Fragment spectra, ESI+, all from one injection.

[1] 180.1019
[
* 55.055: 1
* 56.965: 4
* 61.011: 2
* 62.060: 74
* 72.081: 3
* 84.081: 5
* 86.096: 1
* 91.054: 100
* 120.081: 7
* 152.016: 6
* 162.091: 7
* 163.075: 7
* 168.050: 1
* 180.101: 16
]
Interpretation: C10H14NO2+; most likely C10H13NO2 as [M+H]+. No structure assigned. Likely class: Benzene and substituted derivatives. Confidence 0.99. RT 2.0 min.
Structure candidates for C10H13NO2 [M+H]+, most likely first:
  2-aminoethyl 2-phenylacetate, NCCOC(=O)Cc1ccccc1: 0.43
  N-(2-hydroxyethyl)-2-phenylacetamide, O=C(Cc1ccccc1)NCCO: 0.05
  other: 0.52
Peak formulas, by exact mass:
  180.101 precursor
  163.075 C10H11O2+
  162.091 C10H12NO+
  120.081 C8H10N+
  91.054 C7H7+
  84.081 C5H10N+
  62.060 C2H8NO+

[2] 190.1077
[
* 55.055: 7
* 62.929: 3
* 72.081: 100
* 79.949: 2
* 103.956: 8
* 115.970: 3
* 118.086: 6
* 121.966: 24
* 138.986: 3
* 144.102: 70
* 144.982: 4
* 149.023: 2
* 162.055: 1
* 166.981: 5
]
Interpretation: The ion is C8H16NO4+. Likely class: Carboxylic acids and derivatives. Confidence 1.00. RT 2.1 min.
Peak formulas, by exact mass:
  144.102 C7H14NO2+
  118.086 C5H12NO2+
  72.081 C4H10N+
  55.055 C4H7+

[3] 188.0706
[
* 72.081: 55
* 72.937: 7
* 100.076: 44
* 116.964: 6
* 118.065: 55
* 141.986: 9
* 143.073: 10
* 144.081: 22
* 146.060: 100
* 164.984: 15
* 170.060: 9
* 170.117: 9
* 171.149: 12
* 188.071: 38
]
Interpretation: The ion is C11H10NO2+. Possibly formed in the source. Confidence 1.00. RT 1.4 min.
Peak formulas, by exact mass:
  188.071 precursor
  170.060 C11H8NO+
  146.060 C9H8NO+
  144.081 C10H10N+
  118.065 C8H8N+

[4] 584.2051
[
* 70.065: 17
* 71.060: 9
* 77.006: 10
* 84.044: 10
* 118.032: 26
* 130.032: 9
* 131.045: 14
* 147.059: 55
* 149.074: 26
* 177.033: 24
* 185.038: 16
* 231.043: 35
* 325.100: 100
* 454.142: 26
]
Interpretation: C21H38N5O10S2+; most likely C21H37N5O10S2 as [M+H]+. No structure assigned. Confidence 0.95. RT 2.0 min.
Structure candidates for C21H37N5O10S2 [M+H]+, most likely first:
  CC(C)(CO)C(O)C(=O)NCCC(=O)NCCSSCC(NC(=O)CCC(N)C(=O)O)C(=O)NCC(=O)O (in silico): 0.23
  other: 0.77
Peak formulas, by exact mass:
  454.142 C15H28N5O7S2+
  149.074 C5H13N2OS+
  147.059 C5H11N2OS+
  131.045 C4H7N2O3+
  130.032 C5H8NOS+
  118.032 C4H8NOS+
  84.044 C4H6NO+
  77.006 C2H5OS+
  71.060 C3H7N2+
  70.065 C4H8N+

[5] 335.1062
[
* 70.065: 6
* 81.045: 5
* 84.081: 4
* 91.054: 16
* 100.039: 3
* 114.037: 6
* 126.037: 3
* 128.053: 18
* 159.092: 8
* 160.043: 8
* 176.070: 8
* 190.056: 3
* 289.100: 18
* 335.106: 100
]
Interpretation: C16H18N2O4S, [M+H]+: Penicillin G or an isomer (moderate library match). CC1(C)SC2C(NC(=O)Cc3ccccc3)C(=O)N2C1C(=O)O. Belongs to Organic acids and derivatives > Carboxylic acids and derivatives. RT 2.2 min.
Peak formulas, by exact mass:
  335.106 precursor
  289.100 C15H17N2O2S+
  190.056 C10H10N2S+•
  176.070 C10H10NO2+
  160.043 C6H10NO2S+
  159.092 C10H11N2+
  128.053 C6H10NS+
  126.037 C6H8NS+
  114.037 C5H8NS+
  100.039 C4H6NO2+
  91.054 C7H7+
  81.045 C4H5N2+
  70.065 C4H8N+

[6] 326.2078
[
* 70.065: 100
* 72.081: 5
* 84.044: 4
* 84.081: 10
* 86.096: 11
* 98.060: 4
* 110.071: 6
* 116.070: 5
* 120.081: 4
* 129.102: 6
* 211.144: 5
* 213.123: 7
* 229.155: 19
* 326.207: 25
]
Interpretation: C16H28N3O4+; most likely C16H27N3O4 as [M+H]+. No structure assigned. Confidence 0.96. RT 2.0 min.
Structure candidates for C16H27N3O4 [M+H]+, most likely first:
  Pro-Ile-Pro, CCC(C)C(NC(=O)C1CCCN1)C(=O)N1CCCC1C(=O)O: 0.15
  Ile-Pro-Pro, CCC(C)C(N)C(=O)N1CCCC1C(=O)N1CCCC1C(=O)O: 0.08
  Pro-Leu-Pro, CC(C)CC(NC(=O)C1CCCN1)C(=O)N1CCCC1C(=O)O: 0.07
  other: 0.70
Peak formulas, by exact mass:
  326.207 precursor
  229.155 C11H21N2O3+
  213.123 C10H17N2O3+
  211.144 C11H19N2O2+
  129.102 C6H13N2O+
  116.070 C5H10NO2+
  110.071 C5H8N3+
  86.096 C5H12N+
  84.081 C5H10N+
  72.081 C4H10N+
  70.065 C4H8N+

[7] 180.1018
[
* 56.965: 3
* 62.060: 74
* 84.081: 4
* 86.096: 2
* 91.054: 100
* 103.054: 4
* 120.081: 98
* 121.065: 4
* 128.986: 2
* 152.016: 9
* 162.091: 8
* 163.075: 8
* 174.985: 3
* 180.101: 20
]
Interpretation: C10H14NO2+; most likely C10H13NO2 as [M+H]+. No structure assigned. Likely class: Benzene and substituted derivatives. Confidence 0.97. RT 1.6 min.
Structure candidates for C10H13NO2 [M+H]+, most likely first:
  2-aminoethyl 2-phenylacetate, NCCOC(=O)Cc1ccccc1: 0.43
  N-(2-hydroxyethyl)-2-phenylacetamide, O=C(Cc1ccccc1)NCCO: 0.05
  other: 0.52
Peak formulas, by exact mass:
  180.101 precursor
  163.075 C10H11O2+
  162.091 C10H12NO+
  121.065 C8H9O+
  120.081 C8H10N+
  103.054 C8H7+
  91.054 C7H7+
  84.081 C5H10N+
  62.060 C2H8NO+

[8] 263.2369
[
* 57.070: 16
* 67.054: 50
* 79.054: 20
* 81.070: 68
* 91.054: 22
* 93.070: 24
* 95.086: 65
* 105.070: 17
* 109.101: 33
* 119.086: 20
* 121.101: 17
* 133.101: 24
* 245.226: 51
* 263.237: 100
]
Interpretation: [M+H-H2O]+ of FA 18:2, C18H32O2; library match, given at the level the spectrum supports. Class: fatty acid. RT 1.9 min.
Peak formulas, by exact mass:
  263.237 precursor
  133.101 C10H13+
  121.101 C9H13+
  119.086 C9H11+
  109.101 C8H13+
  105.070 C8H9+
  95.086 C7H11+
  93.070 C7H9+
  91.054 C7H7+
  81.070 C6H9+
  79.054 C6H7+
  67.054 C5H7+
  57.070 C4H9+

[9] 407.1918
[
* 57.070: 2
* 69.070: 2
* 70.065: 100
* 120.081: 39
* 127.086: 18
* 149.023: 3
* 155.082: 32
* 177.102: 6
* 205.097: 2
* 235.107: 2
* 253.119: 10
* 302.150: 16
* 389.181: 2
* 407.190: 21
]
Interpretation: C19H27N4O6+; most likely C19H26N4O6 as [M+H]+. No structure assigned. Likely class: Polypeptides. Confidence 0.96. RT 1.8 min.
Structure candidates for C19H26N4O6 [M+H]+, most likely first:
  O=C(CNC(=O)C1CCCN1)NC(CO)C(=O)NC(Cc1ccccc1)C(=O)O (in silico): 0.19
  other: 0.81
Peak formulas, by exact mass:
  407.190 precursor
  302.150 C16H20N3O3+
  253.119 C12H17N2O4+
  177.102 C10H13N2O+
  155.082 C7H11N2O2+
  127.086 C6H11N2O+
  120.081 C8H10N+
  70.065 C4H8N+

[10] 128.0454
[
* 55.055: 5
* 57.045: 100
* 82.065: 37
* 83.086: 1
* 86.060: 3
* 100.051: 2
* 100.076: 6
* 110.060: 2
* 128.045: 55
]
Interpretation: C4H6N3O2+; most likely C4H5N3O2 as [M+H]+. No structure assigned. Confidence 1.00. RT 1.8 min.
Structure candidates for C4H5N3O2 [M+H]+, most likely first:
  5-Aminouracil, Nc1c[nH]c(=O)[nH]c1=O: 0.09
  5-imino-1-methylimidazolidine-2,4-dione, CN1C(=N)C(=O)NC1=O: 0.09
  6-Azathymine, Cc1n[nH]c(=O)[nH]c1=O: 0.05
  2-methyliminoimidazolidine-4,5-dione, CN=C1NC(=O)C(=O)N1: 0.04
  other: 0.73
Peak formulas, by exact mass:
  128.045 precursor
  57.045 C2H5N2+

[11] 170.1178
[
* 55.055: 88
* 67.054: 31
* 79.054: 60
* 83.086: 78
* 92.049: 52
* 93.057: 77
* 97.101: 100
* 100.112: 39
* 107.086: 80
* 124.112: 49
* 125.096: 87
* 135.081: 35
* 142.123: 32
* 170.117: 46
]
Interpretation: The ion is C9H16NO2+. Confidence 1.00. RT 2.2 min.
Peak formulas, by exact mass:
  170.117 precursor
  142.123 C8H16NO+
  135.081 C9H11O+
  125.096 C8H13O+
  124.112 C8H14N+
  107.086 C8H11+
  100.112 C6H14N+
  97.101 C7H13+
  93.057 C6H7N+•
  92.049 C6H6N+
  83.086 C6H11+
  79.054 C6H7+
  67.054 C5H7+
  55.055 C4H7+

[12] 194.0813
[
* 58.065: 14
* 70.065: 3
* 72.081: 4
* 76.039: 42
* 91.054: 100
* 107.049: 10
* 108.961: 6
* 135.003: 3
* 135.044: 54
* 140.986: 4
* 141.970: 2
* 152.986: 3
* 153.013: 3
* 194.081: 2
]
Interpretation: [M+H]+ of C10H11NO3: Phenylacetylglycine, O=C(O)CNC(=O)Cc1ccccc1. Likely class: Carboxylic acids and derivatives. Confidence 0.90. RT 2.0 min.
Structure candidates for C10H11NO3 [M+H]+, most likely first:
  Phenylacetylglycine, O=C(O)CNC(=O)Cc1ccccc1: 0.90
  other: 0.10
Peak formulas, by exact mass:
  194.081 precursor
  135.044 C8H7O2+
  107.049 C7H7O+
  91.054 C7H7+ benzyl/tropylium
  76.039 C2H6NO2+
  58.065 C3H8N+

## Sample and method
Source: Mus musculus
Acquired on: Q Exactive
Preparation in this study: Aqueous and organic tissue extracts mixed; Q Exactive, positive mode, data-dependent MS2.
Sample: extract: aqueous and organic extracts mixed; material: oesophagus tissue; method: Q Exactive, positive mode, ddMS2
Data set: Mice GIMap Oesophagus Positive
Accession: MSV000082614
